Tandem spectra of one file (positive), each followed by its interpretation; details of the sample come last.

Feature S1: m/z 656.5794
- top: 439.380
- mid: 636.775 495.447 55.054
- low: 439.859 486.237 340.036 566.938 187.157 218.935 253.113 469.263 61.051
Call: Lipid: TG 36:0 (C39H74O6, [M+NH4]+). Sum composition; the individual chains are not resolved. Retention 460 s.
Peaks:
  m/z 55.054 C4H7+

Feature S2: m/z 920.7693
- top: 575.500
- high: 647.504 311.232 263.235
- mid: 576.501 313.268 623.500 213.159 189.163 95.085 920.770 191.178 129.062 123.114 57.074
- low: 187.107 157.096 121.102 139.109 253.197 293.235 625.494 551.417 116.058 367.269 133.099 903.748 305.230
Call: Ion formula C59H102NO6+; adduct and structure open. Estimated probability 1.00. Retention 588 s.
Peaks:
  m/z 920.770 C59H102NO6+ precursor
  m/z 647.504 C43H67O4+
  m/z 623.500 C41H67O4+
  m/z 575.500 C37H67O4+
  m/z 263.235 C18H31O+
  m/z 191.178 C14H23+
  m/z 189.163 C14H21+
  m/z 121.102 C9H13+
  m/z 95.085 C7H11+

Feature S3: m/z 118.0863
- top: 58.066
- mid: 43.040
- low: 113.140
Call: Ion formula C5H12NO2+; adduct and structure open. Estimated probability 0.99. Retention 440 s.
Peaks:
  m/z 58.066 C3H8N+ (C2H4O2 lost)

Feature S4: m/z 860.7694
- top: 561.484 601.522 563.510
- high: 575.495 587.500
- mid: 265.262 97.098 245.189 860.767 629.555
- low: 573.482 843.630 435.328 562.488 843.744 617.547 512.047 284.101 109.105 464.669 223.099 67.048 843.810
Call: triacylglycerol; TG 51:3; C54H98O6; [M+NH4]+. Retention 615 s.
Peaks:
  m/z 860.767 C54H102NO6+ precursor
  m/z 843.744 C54H99O6+ (NH3 lost)
  m/z 617.547 C40H73O4+
  m/z 587.500 C38H67O4+
  m/z 245.189 C17H25O+

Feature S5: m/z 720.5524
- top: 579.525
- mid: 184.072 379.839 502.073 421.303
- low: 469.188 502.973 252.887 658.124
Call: Ion formula C39H79NO8P+; adduct and structure open. Class: Glycerophospholipids. Estimated probability 0.90. Retention 381 s.

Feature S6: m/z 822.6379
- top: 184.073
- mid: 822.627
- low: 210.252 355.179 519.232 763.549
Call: Level 3: PC O-40:5 | C48H88NO7P | [M+H]+. Retention 387 s.
Peaks:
  m/z 822.627 C48H89NO7P+ precursor
  m/z 184.073 C5H15NO4P+

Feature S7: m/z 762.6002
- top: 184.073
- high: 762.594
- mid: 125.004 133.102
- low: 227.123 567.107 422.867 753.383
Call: Fragments are those of a phosphatidylcholine. Mass fits PC 34:0, C42H84NO8P, as [M+H]+. Retention 370 s.
Peaks:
  m/z 762.594 C42H85NO8P+ precursor
  m/z 184.073 C5H15NO4P+

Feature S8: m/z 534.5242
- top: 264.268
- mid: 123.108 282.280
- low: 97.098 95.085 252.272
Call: [M+H-H2O]+ of Cer 18:1;O2/17:0, C35H69NO3 (rule-based lipid annotation). Retention 354 s.
Peaks:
  m/z 282.280 C18H36NO+
  m/z 264.268 C18H34N+
  m/z 95.085 C7H11+

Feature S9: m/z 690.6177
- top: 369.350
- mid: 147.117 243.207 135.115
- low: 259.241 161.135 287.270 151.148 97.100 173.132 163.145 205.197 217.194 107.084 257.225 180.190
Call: CE 20:4, C47H76O2, [M+NH4]+; cholesteryl ester by its class-specific fragments. Double-bond position and branching are not determined. Retention 606 s.
Peaks:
  m/z 369.350 C27H45+
  m/z 259.241 C19H31+
  m/z 257.225 C19H29+
  m/z 217.194 C16H25+
  m/z 173.132 C13H17+
  m/z 151.148 C11H19+
  m/z 147.117 C11H15+
  m/z 97.100 C7H13+

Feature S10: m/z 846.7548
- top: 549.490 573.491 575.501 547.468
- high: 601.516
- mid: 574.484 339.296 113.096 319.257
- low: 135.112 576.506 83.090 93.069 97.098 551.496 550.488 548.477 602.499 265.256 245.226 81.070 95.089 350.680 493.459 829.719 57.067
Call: triacylglycerol; TG 50:3; C53H96O6; [M+NH4]+. Only the total of carbons and double bonds is known. Retention 599 s.
Peaks:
  m/z 601.516 C39H69O4+
  m/z 575.501 C37H67O4+
  m/z 574.484 C36H64NO4+
  m/z 549.490 C35H65O4+
  m/z 493.459 C32H61O3+
  m/z 245.226 C18H29+
  m/z 113.096 C7H13O+
  m/z 81.070 C6H9+

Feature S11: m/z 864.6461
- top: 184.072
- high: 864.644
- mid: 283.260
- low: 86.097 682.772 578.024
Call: PC 42:5, C50H90NO8P, [M+H]+; phosphatidylcholine by its class-specific fragments. Retention 370 s.
Peaks:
  m/z 864.644 C50H91NO8P+ precursor
  m/z 184.072 C9H12O4+•
  m/z 86.097 C5H12N+

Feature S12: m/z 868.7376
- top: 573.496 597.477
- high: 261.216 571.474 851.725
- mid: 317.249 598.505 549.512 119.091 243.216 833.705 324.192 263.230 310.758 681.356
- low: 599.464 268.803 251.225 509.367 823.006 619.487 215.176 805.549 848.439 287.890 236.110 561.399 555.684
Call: Ion formula C55H98NO6+; adduct and structure open. Class: Glycerolipids. Estimated probability 0.99. Retention 556 s.
Peaks:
  m/z 833.705 C55H93O5+ (H2O + NH3 lost)
  m/z 599.464 C38H63O5+
  m/z 598.505 C35H68NO6+
  m/z 597.477 C38H63NO4+•
  m/z 571.474 C37H63O4+
  m/z 324.192 C18H28O5+•

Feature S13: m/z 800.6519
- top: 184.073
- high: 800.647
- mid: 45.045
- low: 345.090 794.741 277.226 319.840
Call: [M+H]+ of PC O-38:2, C46H90NO7P (rule-based lipid annotation). Retention 401 s.
Peaks:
  m/z 800.647 C46H91NO7P+ precursor
  m/z 184.073 C5H15NO4P+

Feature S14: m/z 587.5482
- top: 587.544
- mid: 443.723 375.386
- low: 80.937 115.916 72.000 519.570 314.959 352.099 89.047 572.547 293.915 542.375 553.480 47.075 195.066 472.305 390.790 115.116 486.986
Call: No confident match or formula. Retention 482 s.

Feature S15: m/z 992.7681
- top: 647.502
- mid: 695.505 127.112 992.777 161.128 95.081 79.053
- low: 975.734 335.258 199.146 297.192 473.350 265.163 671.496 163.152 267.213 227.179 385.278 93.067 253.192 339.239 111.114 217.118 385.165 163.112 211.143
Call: triacylglycerol; TG 62:14; C65H98O6; [M+NH4]+. Retention 542 s.
Peaks:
  m/z 992.777 C65H102NO6+ precursor
  m/z 695.505 C47H67O4+
  m/z 647.502 C43H67O4+
  m/z 385.165 C22H25O6+
  m/z 335.258 C21H35O3+
  m/z 265.163 C12H25O6+
  m/z 227.179 C17H23+
  m/z 163.112 C11H15O+
  m/z 127.112 C8H15O+
  m/z 79.053 C6H7+

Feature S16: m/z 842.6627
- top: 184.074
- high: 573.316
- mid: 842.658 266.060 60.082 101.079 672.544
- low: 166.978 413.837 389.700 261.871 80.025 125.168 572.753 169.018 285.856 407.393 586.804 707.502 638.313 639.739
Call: phosphatidylcholine; PC 40:2; C48H92NO8P; [M+H]+. Retention 407 s.

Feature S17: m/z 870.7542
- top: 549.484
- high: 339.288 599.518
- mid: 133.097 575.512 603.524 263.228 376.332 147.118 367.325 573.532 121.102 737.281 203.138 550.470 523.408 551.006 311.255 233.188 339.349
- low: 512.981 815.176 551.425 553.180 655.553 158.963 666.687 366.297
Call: Ion formula C55H100NO6+; adduct and structure open. Class: Glycerolipids. Estimated probability 0.99. Retention 595 s.
Peaks:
  m/z 603.524 C38H69NO4+•
  m/z 549.484 C35H65O4+
  m/z 376.332 C25H44O2+•
  m/z 339.288 C21H39O3+
  m/z 121.102 C9H13+

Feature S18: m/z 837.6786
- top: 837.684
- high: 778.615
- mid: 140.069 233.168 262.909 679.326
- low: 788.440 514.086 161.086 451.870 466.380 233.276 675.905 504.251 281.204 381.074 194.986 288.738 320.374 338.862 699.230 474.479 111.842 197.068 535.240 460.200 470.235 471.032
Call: Unassigned. Retention 440 s.

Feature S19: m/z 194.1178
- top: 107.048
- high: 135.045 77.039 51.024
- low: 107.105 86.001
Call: Ion formula C11H16NO2+; adduct and structure open. Estimated probability 1.00. Retention 458 s.
Peaks:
  m/z 107.048 C7H7O+ (C4H9NO lost)
  m/z 77.039 C6H5+ (C5H11NO2 lost)

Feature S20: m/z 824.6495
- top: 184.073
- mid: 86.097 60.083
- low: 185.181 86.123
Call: Level 3: PC O-40:4 | C48H90NO7P | [M+H]+. Retention 393 s.
Peaks:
  m/z 184.073 C5H15NO4P+

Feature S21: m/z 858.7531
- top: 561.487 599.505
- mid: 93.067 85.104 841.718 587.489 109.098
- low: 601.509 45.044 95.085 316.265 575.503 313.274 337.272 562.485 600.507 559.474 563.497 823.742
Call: Level 3: TG 51:4 | C54H96O6 | [M+NH4]+. Retention 592 s.
Peaks:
  m/z 599.505 C39H67O4+
  m/z 587.489 C37H65NO4+•
  m/z 575.503 C37H67O4+
  m/z 562.485 C35H64NO4+
  m/z 561.487 C36H65O4+
  m/z 559.474 C36H63O4+
  m/z 337.272 C21H37O3+
  m/z 313.274 C19H37O3+
  m/z 95.085 C7H11+

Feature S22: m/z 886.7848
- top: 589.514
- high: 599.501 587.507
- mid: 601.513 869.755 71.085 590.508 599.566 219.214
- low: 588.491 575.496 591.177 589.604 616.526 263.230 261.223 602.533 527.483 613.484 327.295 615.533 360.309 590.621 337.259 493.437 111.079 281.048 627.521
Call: triacylglycerol; TG 53:4; C56H100O6; [M+NH4]+. Retention 617 s.
Peaks:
  m/z 869.755 C56H101O6+ (NH3 lost)
  m/z 616.526 C39H70NO4+
  m/z 615.533 C40H71O4+
  m/z 602.533 C35H72NO6+
  m/z 599.501 C39H67O4+
  m/z 590.621 C40H80NO+
  m/z 527.483 C36H63O2+
  m/z 360.309 C20H42NO4+
  m/z 337.259 C17H37O6+
  m/z 71.085 C5H11+

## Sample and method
Source: Mus musculus
Preparation in this study: Plasma lipidomics by CSH column LC-QTOF (Agilent 6530B), positive mode, MS/MS of pooled samples.
Sample: method: CSH lipidomics, positive mode, MS/MS, Agilent 6530B QTOF; material: plasma; strain: NOD; health: non-diabetic
Study: Metabolomics Workbench ST000075 - GNPS - Combined Metabolomics and Lipidomics of Type 1 Diabetes (QTOF)
